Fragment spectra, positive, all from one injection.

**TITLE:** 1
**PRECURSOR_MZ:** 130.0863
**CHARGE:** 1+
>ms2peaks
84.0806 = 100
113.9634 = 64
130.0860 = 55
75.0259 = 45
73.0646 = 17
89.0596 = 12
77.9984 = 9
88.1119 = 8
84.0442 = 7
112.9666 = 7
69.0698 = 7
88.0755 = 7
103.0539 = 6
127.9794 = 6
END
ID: Ion C6H12NO2+, likely [M+H]+ of C6H11NO2; structure open. Confidence 0.97. Retention time: 463 s.
Assigned peaks: 130.0860 C6H12NO2+ precursor; 89.0596 C4H9O2+ (loss of C2H3N); 88.0755 C4H10NO+ (loss of C2H2O); 84.0806 C5H10N+ (loss of CH2O2); 84.0442 C4H6NO+ (loss of C2H6O); 73.0646 C4H9O+ (loss of C2H3NO); 69.0698 C5H9+ (loss of CH3NO2)
Chance of each structure for C6H11NO2 [M+H]+: Pipecolic acid, O=C(O)C1CCCCN1: 0.11; cycloleucine, NC1(C(=O)O)CCCC1: 0.04; other: 0.85

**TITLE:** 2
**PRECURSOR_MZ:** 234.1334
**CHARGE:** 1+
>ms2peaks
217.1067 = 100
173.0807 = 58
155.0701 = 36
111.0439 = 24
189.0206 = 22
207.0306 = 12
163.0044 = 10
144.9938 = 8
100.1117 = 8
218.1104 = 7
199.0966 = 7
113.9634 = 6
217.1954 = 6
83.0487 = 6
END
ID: The ion is C10H20NO5+. Confidence 1.00. Retention time: 464 s.
Assigned peaks: 217.1067 C10H17O5+ (loss of NH3); 199.0966 C10H15O4+ (loss of H2O + NH3); 173.0807 C8H13O4+ (loss of C2H7NO); 155.0701 C8H11O3+ (loss of C2H9NO2); 111.0439 C6H7O2+ (loss of C4H13NO3); 83.0487 C5H7O+ (loss of C5H13NO4)

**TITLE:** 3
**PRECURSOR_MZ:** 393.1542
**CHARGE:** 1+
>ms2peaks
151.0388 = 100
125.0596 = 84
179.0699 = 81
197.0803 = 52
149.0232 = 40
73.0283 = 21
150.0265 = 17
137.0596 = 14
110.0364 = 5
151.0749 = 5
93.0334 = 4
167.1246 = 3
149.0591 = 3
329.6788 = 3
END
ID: The ion is C20H25O8+. Likely class: Organooxygen compounds. Confidence 1.00. Retention time: 464 s.
Assigned peaks: 197.0803 C10H13O4+ (loss of C10H12O4); 179.0699 C10H11O3+; 151.0749 C9H11O2+; 151.0388 C8H7O3+; 149.0232 C8H5O3+; 137.0596 C8H9O2+; 125.0596 C7H9O2+; 93.0334 C6H5O+; 73.0283 C3H5O2+

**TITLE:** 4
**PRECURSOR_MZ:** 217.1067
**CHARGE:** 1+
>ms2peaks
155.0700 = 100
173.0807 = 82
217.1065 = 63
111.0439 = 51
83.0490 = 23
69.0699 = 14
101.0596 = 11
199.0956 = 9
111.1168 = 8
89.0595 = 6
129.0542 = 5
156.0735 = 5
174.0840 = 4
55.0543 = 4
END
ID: The ion is C10H17O5+. Confidence 0.99. May be an in-source fragment of scan 2. Retention time: 465 s.
Assigned peaks: 217.1065 C10H17O5+ precursor; 199.0956 C10H15O4+ (loss of H2O); 173.0807 C8H13O4+ (loss of C2H4O); 155.0700 C8H11O3+ (loss of C2H6O2); 129.0542 C6H9O3+ (loss of C4H8O2); 111.1168 C8H15+ (loss of C2H2O5); 111.0439 C6H7O2+ (loss of C4H10O3); 101.0596 C5H9O2+ (loss of C5H8O3); 89.0595 C4H9O2+ (loss of C6H8O3); 83.0490 C5H7O+ (loss of C5H10O4); 69.0699 C5H9+ (loss of C5H8O5); 55.0543 C4H7+ (loss of C6H10O5)

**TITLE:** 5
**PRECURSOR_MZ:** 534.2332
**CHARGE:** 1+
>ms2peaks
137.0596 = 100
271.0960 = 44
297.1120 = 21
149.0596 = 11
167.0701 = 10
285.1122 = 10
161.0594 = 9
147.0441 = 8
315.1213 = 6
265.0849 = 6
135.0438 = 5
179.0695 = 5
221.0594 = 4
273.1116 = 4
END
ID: Ion C27H36NO10+, likely [M+NH4]+ of C27H32O10; structure open. Confidence 0.98. Retention time: 472 s.
Assigned peaks: 315.1213 C18H19O5+; 297.1120 C18H17O4+; 285.1122 C17H17O4+; 271.0960 C16H15O4+; 265.0849 C17H13O3+; 179.0695 C10H11O3+; 167.0701 C9H11O3+; 161.0594 C10H9O2+; 149.0596 C9H9O2+; 147.0441 C9H7O2+; 137.0596 C8H9O2+; 135.0438 C8H7O2+
Chance of each structure for C27H32O10 [M+NH4]+: COc1cc(C(O)C(CO)Oc2ccc(C(O)C(CO)c3ccc(O)c(OC)c3)cc2OC)ccc1O: 0.44; COc1cc(C(O)C(CO)Oc2ccc(C(O)C(CO)Oc3ccccc3OC)cc2OC)ccc1O: 0.06; other: 0.50

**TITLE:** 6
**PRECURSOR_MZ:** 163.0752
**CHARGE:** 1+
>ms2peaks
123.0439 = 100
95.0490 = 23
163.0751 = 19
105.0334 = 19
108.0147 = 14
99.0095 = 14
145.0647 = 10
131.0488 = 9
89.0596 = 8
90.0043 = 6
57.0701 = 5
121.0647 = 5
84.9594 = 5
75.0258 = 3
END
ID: The ion is C10H11O2+. May be an in-source fragment. Confidence 1.00. Retention time: 473 s.
Assigned peaks: 163.0751 C10H11O2+ precursor; 145.0647 C10H9O+ (loss of H2O); 131.0488 C9H7O+ (loss of CH4O); 123.0439 C7H7O2+ (loss of C3H4); 121.0647 C8H9O+ (loss of C2H2O); 105.0334 C7H5O+ (loss of C3H6O); 95.0490 C6H7O+ (loss of C4H4O)

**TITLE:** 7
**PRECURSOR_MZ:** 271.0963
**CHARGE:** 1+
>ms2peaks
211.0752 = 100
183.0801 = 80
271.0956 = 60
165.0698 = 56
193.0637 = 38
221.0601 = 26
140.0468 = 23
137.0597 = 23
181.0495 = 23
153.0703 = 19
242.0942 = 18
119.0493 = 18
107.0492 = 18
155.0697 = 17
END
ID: The ion is C16H15O4+. Likely class: Stilbenes. May be an in-source fragment. Confidence 1.00. Retention time: 473 s.
Assigned peaks: 271.0956 C16H15O4+ precursor; 242.0942 C15H14O3+•; 221.0601 C15H9O2+ (loss of CH6O2); 211.0752 C14H11O2+ (loss of C2H4O2); 193.0637 C14H9O+ (loss of C2H6O3); 183.0801 C13H11O+ (loss of C3H4O3); 181.0495 C9H9O4+ (loss of C7H6); 165.0698 C13H9+ (loss of C3H6O4); 155.0697 C8H11O3+ (loss of C8H4O); 153.0703 C12H9+ (loss of C4H6O4); 140.0468 C7H8O3+•; 137.0597 C8H9O2+ (loss of C8H6O2); 119.0493 C8H7O+ (loss of C8H8O3); 107.0492 C7H7O+ (loss of C9H8O3)

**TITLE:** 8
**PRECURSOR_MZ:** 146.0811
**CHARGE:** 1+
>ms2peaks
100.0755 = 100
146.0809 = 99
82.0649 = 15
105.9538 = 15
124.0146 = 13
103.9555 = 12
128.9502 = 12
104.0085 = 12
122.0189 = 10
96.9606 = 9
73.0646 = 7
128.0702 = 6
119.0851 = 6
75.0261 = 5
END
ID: Ion C6H12NO3+, likely [M+H]+ of C6H11NO3; structure open. Confidence 0.96. Retention time: 474 s.
Assigned peaks: 146.0809 C6H12NO3+ precursor; 128.0702 C6H10NO2+ (loss of H2O); 100.0755 C5H10NO+ (loss of CH2O2); 82.0649 C5H8N+ (loss of CH2O2 + H2O); 73.0646 C4H9O+ (loss of C2H3NO2)
Chance of each structure for C6H11NO3 [M+H]+: CN1CC(O)CC1C(=O)O: 0.06; O=C(O)C1CCC(O)CN1: 0.06; O=C(O)C1CC(O)CCN1: 0.03; other: 0.85

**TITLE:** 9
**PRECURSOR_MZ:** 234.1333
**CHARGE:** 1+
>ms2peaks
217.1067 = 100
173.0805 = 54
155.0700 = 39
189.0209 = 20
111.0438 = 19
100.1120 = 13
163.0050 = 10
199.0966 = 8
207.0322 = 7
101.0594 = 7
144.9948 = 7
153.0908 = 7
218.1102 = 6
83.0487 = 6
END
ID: The ion is C10H20NO5+. Confidence 1.00. Retention time: 475 s.
Assigned peaks: 217.1067 C10H17O5+ (loss of NH3); 199.0966 C10H15O4+ (loss of H2O + NH3); 173.0805 C8H13O4+ (loss of C2H7NO); 155.0700 C8H11O3+ (loss of C2H9NO2); 153.0908 C9H13O2+ (loss of CH7NO3); 111.0438 C6H7O2+ (loss of C4H13NO3); 101.0594 C5H9O2+ (loss of C5H11NO3); 83.0487 C5H7O+ (loss of C5H13NO4)

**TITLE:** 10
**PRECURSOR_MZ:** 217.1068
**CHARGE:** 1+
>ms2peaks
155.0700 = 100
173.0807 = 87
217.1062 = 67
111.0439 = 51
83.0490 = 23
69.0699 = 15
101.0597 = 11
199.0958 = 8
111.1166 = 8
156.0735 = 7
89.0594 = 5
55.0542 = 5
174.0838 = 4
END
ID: The ion is C10H17O5+. Confidence 0.99. Retention time: 476 s.
Assigned peaks: 217.1062 C10H17O5+ precursor; 199.0958 C10H15O4+ (loss of H2O); 173.0807 C8H13O4+ (loss of C2H4O); 155.0700 C8H11O3+ (loss of C2H6O2); 111.1166 C8H15+ (loss of C2H2O5); 111.0439 C6H7O2+ (loss of C4H10O3); 101.0597 C5H9O2+ (loss of C5H8O3); 89.0594 C4H9O2+ (loss of C6H8O3); 83.0490 C5H7O+ (loss of C5H10O4); 69.0699 C5H9+ (loss of C5H8O5); 55.0542 C4H7+ (loss of C6H10O5)

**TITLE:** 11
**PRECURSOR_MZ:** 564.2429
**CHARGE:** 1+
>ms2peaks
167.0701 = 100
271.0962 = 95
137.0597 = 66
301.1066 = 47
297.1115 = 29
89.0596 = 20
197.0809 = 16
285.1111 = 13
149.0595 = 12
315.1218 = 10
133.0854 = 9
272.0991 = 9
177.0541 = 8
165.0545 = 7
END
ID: Ion C28H38NO11+, likely [M+NH4]+ of C28H34O11; structure open. Confidence 0.98. Retention time: 476 s.
Assigned peaks: 315.1218 C18H19O5+; 301.1066 C17H17O5+; 297.1115 C18H17O4+; 285.1111 C17H17O4+; 271.0962 C16H15O4+; 197.0809 C10H13O4+; 177.0541 C10H9O3+; 167.0701 C9H11O3+; 165.0545 C9H9O3+; 149.0595 C9H9O2+; 137.0597 C8H9O2+; 133.0854 C6H13O3+; 89.0596 C4H9O2+

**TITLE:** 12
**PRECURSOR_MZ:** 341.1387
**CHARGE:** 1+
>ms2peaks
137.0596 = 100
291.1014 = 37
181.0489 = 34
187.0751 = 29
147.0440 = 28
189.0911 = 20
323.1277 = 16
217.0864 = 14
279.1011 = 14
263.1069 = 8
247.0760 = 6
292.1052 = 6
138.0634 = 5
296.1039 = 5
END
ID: The ion is C20H21O5+. Confidence 1.00. Retention time: 478 s.
Assigned peaks: 323.1277 C20H19O4+ (loss of H2O); 291.1014 C19H15O3+ (loss of CH6O2); 279.1011 C18H15O3+ (loss of C2H6O2); 263.1069 C18H15O2+ (loss of C2H6O3); 247.0760 C17H11O2+ (loss of C3H10O3); 217.0864 C13H13O3+ (loss of C7H8O2); 189.0911 C12H13O2+ (loss of C8H8O3); 187.0751 C12H11O2+ (loss of C8H10O3); 181.0489 C9H9O4+ (loss of C11H12O); 147.0440 C9H7O2+ (loss of C11H14O3); 137.0596 C8H9O2+

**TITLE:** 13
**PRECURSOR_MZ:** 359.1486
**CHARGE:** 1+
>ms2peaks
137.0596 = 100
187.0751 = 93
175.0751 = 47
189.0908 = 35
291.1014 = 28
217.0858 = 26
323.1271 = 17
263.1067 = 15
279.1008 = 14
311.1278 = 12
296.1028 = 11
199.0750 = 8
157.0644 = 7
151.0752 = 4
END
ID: Tentative: pinoresinol (C20H22O6, [M+H]+), COc1cc(C2OCC3C(c4ccc(O)c(OC)c4)OCC23)ccc1O, or a close isomer. Retention time: 479 s.
Assigned peaks: 323.1271 C20H19O4+ (loss of 2 H2O); 311.1278 C19H19O4+ (loss of CH4O2); 296.1028 C18H16O4+•; 291.1014 C19H15O3+ (loss of CH8O3); 279.1008 C18H15O3+ (loss of C2H8O3); 263.1067 C18H15O2+ (loss of C2H8O4); 217.0858 C13H13O3+ (loss of C7H10O3); 199.0750 C13H11O2+ (loss of C7H12O4); 189.0908 C12H13O2+ (loss of C8H10O4); 187.0751 C12H11O2+ (loss of C8H12O4); 175.0751 C11H11O2+ (loss of C9H12O4); 157.0644 C11H9O+; 151.0752 C9H11O2+; 137.0596 C8H9O2+

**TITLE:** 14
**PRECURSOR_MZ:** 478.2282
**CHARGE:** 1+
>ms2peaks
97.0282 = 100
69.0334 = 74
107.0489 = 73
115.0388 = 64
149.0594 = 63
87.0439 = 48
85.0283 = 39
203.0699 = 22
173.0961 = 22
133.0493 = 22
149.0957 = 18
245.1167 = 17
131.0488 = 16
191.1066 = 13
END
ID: [M+NH4]+ of C21H32O11; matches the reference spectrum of CC(CCc1ccc(O)cc1)OC1OC(COC2OCC(O)(CO)C2O)C(O)C(O)C1O. No standard was run, so an isomer is possible. Retention time: 482 s.
Assigned peaks: 245.1167 C15H17O3+; 203.0699 C12H11O3+; 191.1066 C12H15O2+; 173.0961 C12H13O+; 149.0957 C10H13O+; 149.0594 C9H9O2+; 133.0493 C5H9O4+; 131.0488 C9H7O+; 115.0388 C5H7O3+; 107.0489 C7H7O+; 97.0282 C5H5O2+; 87.0439 C4H7O2+; 85.0283 C4H5O2+; 69.0334 C4H5O+

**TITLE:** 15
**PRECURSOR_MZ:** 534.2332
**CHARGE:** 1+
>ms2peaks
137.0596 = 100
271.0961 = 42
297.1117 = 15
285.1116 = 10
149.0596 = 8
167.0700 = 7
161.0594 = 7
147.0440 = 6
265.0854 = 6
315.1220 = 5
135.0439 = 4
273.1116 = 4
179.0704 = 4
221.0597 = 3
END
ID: Ion C27H36NO10+, likely [M+NH4]+ of C27H32O10; structure open. Likely class: Dibenzylbutane lignans. Confidence 0.98. Retention time: 483 s.
Assigned peaks: 315.1220 C18H19O5+; 297.1117 C18H17O4+; 285.1116 C17H17O4+; 273.1116 C16H17O4+; 271.0961 C16H15O4+; 265.0854 C17H13O3+; 179.0704 C10H11O3+; 167.0700 C9H11O3+; 161.0594 C10H9O2+; 149.0596 C9H9O2+; 147.0440 C9H7O2+; 137.0596 C8H9O2+; 135.0439 C8H7O2+
Chance of each structure for C27H32O10 [M+NH4]+: COc1cc(C(O)C(CO)Oc2ccc(C(O)C(CO)c3ccc(O)c(OC)c3)cc2OC)ccc1O: 0.44; COc1cc(C(O)C(CO)Oc2ccc(C(O)C(CO)Oc3ccccc3OC)cc2OC)ccc1O: 0.06; other: 0.50

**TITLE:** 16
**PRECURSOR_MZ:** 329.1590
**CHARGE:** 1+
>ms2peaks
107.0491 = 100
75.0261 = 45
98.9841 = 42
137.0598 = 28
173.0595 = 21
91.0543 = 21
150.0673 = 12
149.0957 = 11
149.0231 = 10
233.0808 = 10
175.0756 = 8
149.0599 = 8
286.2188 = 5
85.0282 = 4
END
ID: Ion C16H25O7+, likely [M+H]+ of C16H24O7; structure open. Confidence 1.00. Retention time: 483 s.
Assigned peaks: 233.0808 C13H13O4+ (loss of C3H12O3); 175.0756 C11H11O2+ (loss of C5H14O5); 173.0595 C11H9O2+ (loss of C5H16O5); 150.0673 C9H10O2+•; 149.0957 C10H13O+ (loss of C6H12O6); 149.0599 C9H9O2+ (loss of C7H16O5); 149.0231 C8H5O3+ (loss of C8H20O4); 137.0598 C8H9O2+ (loss of C8H16O5); 107.0491 C7H7O+; 91.0543 C7H7+; 85.0282 C4H5O2+
Chance of each structure for C16H24O7 [M+H]+: Rhododendrin, CC(CCc1ccc(O)cc1)OC1OC(CO)C(O)C(O)C1O: 0.49; CC(O)CCc1ccc(OC2OC(CO)C(O)C(O)C2O)cc1: 0.16; CC(CCc1ccc(O)cc1)OC1C(O)C(O)OC(CO)C1O: 0.03; other: 0.32

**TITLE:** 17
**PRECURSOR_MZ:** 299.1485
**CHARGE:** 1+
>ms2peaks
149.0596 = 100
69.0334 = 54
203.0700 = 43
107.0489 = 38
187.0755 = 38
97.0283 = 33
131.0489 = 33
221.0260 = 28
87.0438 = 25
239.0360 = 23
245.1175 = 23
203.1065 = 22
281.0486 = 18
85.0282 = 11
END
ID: Ion C15H23O6+, likely [M+H]+ of C15H22O6; structure open. Confidence 0.93. Retention time: 484 s.
Assigned peaks: 245.1175 C15H17O3+ (loss of 3 H2O); 203.1065 C13H15O2+ (loss of C2H8O4); 203.0700 C12H11O3+ (loss of C3H12O3); 187.0755 C12H11O2+ (loss of C3H12O4); 149.0596 C9H9O2+ (loss of C6H14O4); 131.0489 C9H7O+ (loss of C6H16O5); 107.0489 C7H7O+ (loss of C8H16O5); 97.0283 C5H5O2+; 87.0438 C4H7O2+; 85.0282 C4H5O2+; 69.0334 C4H5O+

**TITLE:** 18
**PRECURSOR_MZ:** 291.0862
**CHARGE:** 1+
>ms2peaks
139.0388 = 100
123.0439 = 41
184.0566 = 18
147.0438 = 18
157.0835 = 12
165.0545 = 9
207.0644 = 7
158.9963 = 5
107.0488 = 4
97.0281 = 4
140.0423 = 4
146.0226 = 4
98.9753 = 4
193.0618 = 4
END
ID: C15H14O6, [M+H]+: epicatechin or an isomer (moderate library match). Oc1cc(O)c2c(c1)OC(c1ccc(O)c(O)c1)C(O)C2 Alternative with the same formula: 3`,4,4`,5,7-Pentahydroxyflavan (Oc1cc(O)c2c(c1)OC(c1ccc(O)c(O)c1)CC2O). Retention time: 484 s.
Assigned peaks: 207.0644 C11H11O4+ (loss of C4H4O2); 165.0545 C9H9O3+ (loss of C6H6O3); 147.0438 C9H7O2+ (loss of C6H8O4); 139.0388 C7H7O3+ (loss of C8H8O3); 123.0439 C7H7O2+ (loss of C8H8O4)

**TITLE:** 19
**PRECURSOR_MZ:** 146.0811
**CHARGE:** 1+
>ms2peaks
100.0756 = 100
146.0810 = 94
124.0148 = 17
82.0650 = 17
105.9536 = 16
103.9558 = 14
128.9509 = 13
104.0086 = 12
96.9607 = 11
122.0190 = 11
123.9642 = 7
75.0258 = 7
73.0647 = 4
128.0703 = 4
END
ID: Ion C6H12NO3+, likely [M+H]+ of C6H11NO3; structure open. Likely class: Carboxylic acids and derivatives. Confidence 0.96. Retention time: 485 s.
Assigned peaks: 146.0810 C6H12NO3+ precursor; 100.0756 C5H10NO+ (loss of CH2O2); 82.0650 C5H8N+ (loss of CH2O2 + H2O)
Chance of each structure for C6H11NO3 [M+H]+: CN1CC(O)CC1C(=O)O: 0.06; O=C(O)C1CCC(O)CN1: 0.06; O=C(O)C1CC(O)CCN1: 0.03; other: 0.85

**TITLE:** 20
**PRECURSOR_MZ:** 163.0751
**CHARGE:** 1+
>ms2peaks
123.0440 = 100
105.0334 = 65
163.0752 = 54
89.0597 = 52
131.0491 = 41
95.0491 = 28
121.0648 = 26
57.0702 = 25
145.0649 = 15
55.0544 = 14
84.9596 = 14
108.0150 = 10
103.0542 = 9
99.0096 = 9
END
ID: The ion is C10H11O2+. Confidence 1.00. Retention time: 485 s.
Assigned peaks: 163.0752 C10H11O2+ precursor; 145.0649 C10H9O+ (loss of H2O); 131.0491 C9H7O+ (loss of CH4O); 123.0440 C7H7O2+ (loss of C3H4); 121.0648 C8H9O+ (loss of C2H2O); 105.0334 C7H5O+ (loss of C3H6O); 103.0542 C8H7+ (loss of C2H4O2); 95.0491 C6H7O+ (loss of C4H4O); 55.0544 C4H7+ (loss of C6H4O2)

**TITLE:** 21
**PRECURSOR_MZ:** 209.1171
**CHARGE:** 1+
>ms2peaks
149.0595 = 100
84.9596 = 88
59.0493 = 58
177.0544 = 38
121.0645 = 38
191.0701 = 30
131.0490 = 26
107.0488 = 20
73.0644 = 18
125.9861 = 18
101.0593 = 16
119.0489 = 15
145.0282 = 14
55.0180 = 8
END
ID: The ion is C12H17O3+. Confidence 0.99. Retention time: 485 s.
Assigned peaks: 149.0595 C9H9O2+ (loss of C3H8O); 131.0490 C9H7O+ (loss of C3H10O2); 121.0645 C8H9O+ (loss of C4H8O2); 119.0489 C8H7O+ (loss of C4H10O2); 107.0488 C7H7O+ (loss of C5H10O2); 101.0593 C5H9O2+ (loss of C7H8O); 73.0644 C4H9O+ (loss of C8H8O2); 59.0493 C3H7O+ (loss of C9H10O2); 55.0180 C3H3O+ (loss of C9H14O2)

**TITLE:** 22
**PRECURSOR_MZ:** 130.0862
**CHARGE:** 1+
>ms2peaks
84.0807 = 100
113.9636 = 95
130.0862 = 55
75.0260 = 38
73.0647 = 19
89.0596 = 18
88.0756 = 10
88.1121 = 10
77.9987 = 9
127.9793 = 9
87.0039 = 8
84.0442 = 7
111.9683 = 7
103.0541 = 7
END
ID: Ion C6H12NO2+, likely [M+H]+ of C6H11NO2; structure open. Confidence 0.97. Retention time: 485 s.
Assigned peaks: 130.0862 C6H12NO2+ precursor; 89.0596 C4H9O2+ (loss of C2H3N); 88.0756 C4H10NO+ (loss of C2H2O); 84.0807 C5H10N+ (loss of CH2O2); 84.0442 C4H6NO+ (loss of C2H6O); 73.0647 C4H9O+ (loss of C2H3NO)
Chance of each structure for C6H11NO2 [M+H]+: Pipecolic acid, O=C(O)C1CCCCN1: 0.11; cycloleucine, NC1(C(=O)O)CCCC1: 0.04; other: 0.85

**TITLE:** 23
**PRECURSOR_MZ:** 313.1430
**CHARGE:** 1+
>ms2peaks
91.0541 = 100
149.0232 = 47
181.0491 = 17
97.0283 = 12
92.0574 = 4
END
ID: [M+H]+ of C19H20O4: Benzyl butyl phthalate, CCCCOC(=O)c1ccccc1C(=O)OCc1ccccc1, or an isomer much like it. Likely class: Benzene and substituted derivatives. Confidence 0.96. Retention time: 488 s.
Assigned peaks: 181.0491 C9H9O4+ (loss of C10H12); 149.0232 C8H5O3+ (loss of C11H16O); 97.0283 C5H5O2+; 91.0541 C7H7+
Chance of each structure for C19H20O4 [M+H]+: Benzyl butyl phthalate, CCCCOC(=O)c1ccccc1C(=O)OCc1ccccc1: 0.47; other: 0.53

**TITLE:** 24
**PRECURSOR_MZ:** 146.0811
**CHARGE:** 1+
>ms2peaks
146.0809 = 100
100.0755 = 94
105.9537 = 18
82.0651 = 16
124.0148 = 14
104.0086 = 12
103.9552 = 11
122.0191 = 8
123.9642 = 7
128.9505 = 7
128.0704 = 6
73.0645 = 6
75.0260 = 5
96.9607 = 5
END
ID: Ion C6H12NO3+, likely [M+H]+ of C6H11NO3; structure open. Confidence 0.97. Retention time: 495 s.
Assigned peaks: 146.0809 C6H12NO3+ precursor; 128.0704 C6H10NO2+ (loss of H2O); 100.0755 C5H10NO+ (loss of CH2O2); 82.0651 C5H8N+ (loss of CH2O2 + H2O); 73.0645 C4H9O+ (loss of C2H3NO2)
Chance of each structure for C6H11NO3 [M+H]+: CN1CC(O)CC1C(=O)O: 0.06; O=C(O)C1CCC(O)CN1: 0.06; O=C(O)C1CC(O)CCN1: 0.03; other: 0.85

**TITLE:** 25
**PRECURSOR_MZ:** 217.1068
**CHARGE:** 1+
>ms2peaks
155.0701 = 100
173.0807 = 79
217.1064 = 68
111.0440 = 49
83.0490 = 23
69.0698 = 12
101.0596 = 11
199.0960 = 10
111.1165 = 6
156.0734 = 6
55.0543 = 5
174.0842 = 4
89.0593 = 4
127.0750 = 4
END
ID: The ion is C10H17O5+. Confidence 0.99. Retention time: 497 s.
Assigned peaks: 217.1064 C10H17O5+ precursor; 199.0960 C10H15O4+ (loss of H2O); 173.0807 C8H13O4+ (loss of C2H4O); 155.0701 C8H11O3+ (loss of C2H6O2); 111.1165 C8H15+ (loss of C2H2O5); 111.0440 C6H7O2+ (loss of C4H10O3); 101.0596 C5H9O2+ (loss of C5H8O3); 89.0593 C4H9O2+ (loss of C6H8O3); 83.0490 C5H7O+ (loss of C5H10O4); 69.0698 C5H9+ (loss of C5H8O5); 55.0543 C4H7+ (loss of C6H10O5)

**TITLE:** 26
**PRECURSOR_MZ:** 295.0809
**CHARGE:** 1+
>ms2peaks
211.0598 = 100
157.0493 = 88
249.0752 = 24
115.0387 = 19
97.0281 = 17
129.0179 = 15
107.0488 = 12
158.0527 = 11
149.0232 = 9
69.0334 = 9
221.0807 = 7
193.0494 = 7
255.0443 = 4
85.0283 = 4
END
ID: The ion is C14H15O7+. Confidence 0.97. Retention time: 501 s.
Assigned peaks: 249.0752 C13H13O5+ (loss of CH2O2); 221.0807 C12H13O4+ (loss of C2H2O3); 211.0598 C10H11O5+ (loss of C4H4O2); 193.0494 C10H9O4+ (loss of C4H6O3); 157.0493 C7H9O4+ (loss of C7H6O3); 149.0232 C8H5O3+ (loss of C6H10O4); 129.0179 C5H5O4+ (loss of C9H10O3); 115.0387 C5H7O3+ (loss of C9H8O4); 107.0488 C7H7O+ (loss of C7H8O6); 97.0281 C5H5O2+ (loss of C9H10O5); 69.0334 C4H5O+

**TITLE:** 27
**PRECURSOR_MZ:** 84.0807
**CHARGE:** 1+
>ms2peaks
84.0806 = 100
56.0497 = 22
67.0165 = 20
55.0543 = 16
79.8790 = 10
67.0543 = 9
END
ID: Ion C5H10N+, likely [M+H]+ of C5H9N; structure open. Confidence 0.91. Retention time: 501 s.
Assigned peaks: 84.0806 C5H10N+ precursor; 67.0543 C5H7+ (loss of NH3); 56.0497 C3H6N+ (loss of C2H4); 55.0543 C4H7+ (loss of CH3N)
Chance of each structure for C5H9N [M+H]+: 2-methyl-5-azabicyclo[2.1.0]pentane, CC1CC2NC12: 0.28; 1,2,3,6-Tetrahydropyridine, C1=CCNCC1: 0.15; 2-methyl-1-azabicyclo[1.1.1]pentane, CC1C2CN1C2: 0.11; other: 0.46

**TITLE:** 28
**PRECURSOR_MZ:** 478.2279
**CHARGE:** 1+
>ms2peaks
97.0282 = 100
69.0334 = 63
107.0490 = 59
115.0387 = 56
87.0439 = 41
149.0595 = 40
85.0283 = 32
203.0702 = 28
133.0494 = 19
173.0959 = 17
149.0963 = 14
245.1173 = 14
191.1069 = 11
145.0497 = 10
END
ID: [M+NH4]+ of C21H32O11; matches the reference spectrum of CC(CCc1ccc(O)cc1)OC1OC(COC2OCC(O)(CO)C2O)C(O)C(O)C1O. Isomers are not excluded. Retention time: 504 s.
Assigned peaks: 245.1173 C15H17O3+; 203.0702 C12H11O3+; 191.1069 C12H15O2+; 173.0959 C12H13O+; 149.0963 C10H13O+; 149.0595 C9H9O2+; 145.0497 C6H9O4+; 133.0494 C5H9O4+; 115.0387 C5H7O3+; 107.0490 C7H7O+; 97.0282 C5H5O2+; 87.0439 C4H7O2+; 85.0283 C4H5O2+; 69.0334 C4H5O+

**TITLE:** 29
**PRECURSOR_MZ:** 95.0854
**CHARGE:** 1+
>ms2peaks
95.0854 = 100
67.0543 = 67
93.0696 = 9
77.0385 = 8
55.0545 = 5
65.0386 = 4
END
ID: The ion is C7H11+. May be an in-source fragment. Confidence 1.00. Retention time: 504 s.
Assigned peaks: 95.0854 C7H11+ precursor; 67.0543 C5H7+ (loss of C2H4); 65.0386 C5H5+ (loss of C2H6); 55.0545 C4H7+ (loss of C3H4)

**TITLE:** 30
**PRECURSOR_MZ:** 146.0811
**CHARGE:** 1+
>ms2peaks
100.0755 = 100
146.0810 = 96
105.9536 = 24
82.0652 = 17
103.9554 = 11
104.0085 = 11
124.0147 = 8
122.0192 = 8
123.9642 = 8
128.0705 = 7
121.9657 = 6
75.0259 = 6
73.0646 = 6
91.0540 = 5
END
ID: Ion C6H12NO3+, likely [M+H]+ of C6H11NO3; structure open. Likely class: Carboxylic acids and derivatives. Confidence 0.97. Retention time: 506 s.
Assigned peaks: 146.0810 C6H12NO3+ precursor; 128.0705 C6H10NO2+ (loss of H2O); 100.0755 C5H10NO+ (loss of CH2O2); 82.0652 C5H8N+ (loss of CH2O2 + H2O); 73.0646 C4H9O+ (loss of C2H3NO2)
Chance of each structure for C6H11NO3 [M+H]+: CN1CC(O)CC1C(=O)O: 0.06; O=C(O)C1CCC(O)CN1: 0.06; O=C(O)C1CC(O)CCN1: 0.03; other: 0.85

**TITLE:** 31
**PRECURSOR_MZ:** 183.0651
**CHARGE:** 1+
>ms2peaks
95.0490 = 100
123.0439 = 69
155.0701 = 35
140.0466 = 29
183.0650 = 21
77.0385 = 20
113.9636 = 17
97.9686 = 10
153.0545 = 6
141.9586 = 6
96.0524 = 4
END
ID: [M+H]+, C9H10O4, COc1cc(C=O)cc(OC)c1O, Syringaldehyde [level 2]. Retention time: 507 s.
Assigned peaks: 183.0650 C9H11O4+ precursor; 155.0701 C8H11O3+ (loss of CO); 140.0466 C7H8O3+•; 123.0439 C7H7O2+ (loss of C2H4O2); 95.0490 C6H7O+ (loss of C3H4O3); 77.0385 C6H5+ phenyl

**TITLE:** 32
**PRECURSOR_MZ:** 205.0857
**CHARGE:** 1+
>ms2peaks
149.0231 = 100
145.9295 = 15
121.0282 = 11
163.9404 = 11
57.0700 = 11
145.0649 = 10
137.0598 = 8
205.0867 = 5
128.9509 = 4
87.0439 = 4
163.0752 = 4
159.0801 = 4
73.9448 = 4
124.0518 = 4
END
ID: The ion is C12H13O3+. Confidence 1.00. Retention time: 508 s.
Assigned peaks: 205.0867 C12H13O3+ precursor; 163.0752 C10H11O2+ (loss of C2H2O); 159.0801 C11H11O+ (loss of CH2O2); 149.0231 C8H5O3+ (loss of C4H8); 145.0649 C10H9O+ (loss of C2H4O2); 137.0598 C8H9O2+ (loss of C4H4O); 121.0282 C7H5O2+ (loss of C5H8O); 87.0439 C4H7O2+ (loss of C8H6O); 57.0700 C4H9+ (loss of C8H4O3)

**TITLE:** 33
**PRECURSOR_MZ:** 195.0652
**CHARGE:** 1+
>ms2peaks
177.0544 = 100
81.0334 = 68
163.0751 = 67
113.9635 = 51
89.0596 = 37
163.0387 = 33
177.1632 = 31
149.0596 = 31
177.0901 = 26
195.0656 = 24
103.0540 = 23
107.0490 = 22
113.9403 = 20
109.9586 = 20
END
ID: Ion C10H11O4+, likely [M+H]+ of C10H10O4; structure open. Confidence 0.78. Retention time: 511 s.
Assigned peaks: 195.0656 C10H11O4+ precursor; 177.0544 C10H9O3+ (loss of H2O); 163.0387 C9H7O3+ (loss of CH4O); 149.0596 C9H9O2+ (loss of CH2O2); 107.0490 C7H7O+ (loss of C3H4O3); 103.0540 C8H7+ (loss of C2H4O4); 81.0334 C5H5O+ (loss of C5H6O3)

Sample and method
Organisms in the study include: Aspergillaceae sp., Meruliaceae sp.
MS platform: Q Exactive Plus
Sample: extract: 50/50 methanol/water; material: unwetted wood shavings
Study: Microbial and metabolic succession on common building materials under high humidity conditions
Keywords: metabolomics, built environment, wood
Accession: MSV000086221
